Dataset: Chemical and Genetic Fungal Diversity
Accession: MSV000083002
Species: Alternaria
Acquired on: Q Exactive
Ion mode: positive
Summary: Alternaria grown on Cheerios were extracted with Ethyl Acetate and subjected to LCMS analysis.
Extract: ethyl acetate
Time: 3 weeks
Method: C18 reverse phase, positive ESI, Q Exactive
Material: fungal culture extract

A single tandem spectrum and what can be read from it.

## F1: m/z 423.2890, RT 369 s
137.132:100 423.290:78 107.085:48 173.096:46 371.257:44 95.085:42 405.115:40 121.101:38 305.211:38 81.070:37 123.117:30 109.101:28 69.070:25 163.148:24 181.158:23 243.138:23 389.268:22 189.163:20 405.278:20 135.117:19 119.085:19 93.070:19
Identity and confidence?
Best ion formula, uncertain: C28H39O3+.
Assigned peaks: 423.290 C28H39O3+ (precursor) | 405.278 C28H37O2+ (H2O lost) | 371.257 C24H35O3+ (C4H4 lost) | 305.211 C19H29O3+ | 243.138 C16H19O2+ | 189.163 C14H21+ | 181.158 C12H21O+ | 173.096 C12H13O+ | 163.148 C12H19+ | 137.132 C10H17+ | 135.117 C10H15+ | 123.117 C9H15+ | 119.085 C9H11+ | 109.101 C8H13+ | 107.085 C8H11+ | 95.085 C7H11+ | 93.070 C7H9+ | 81.070 C6H9+ | 69.070 C5H9+
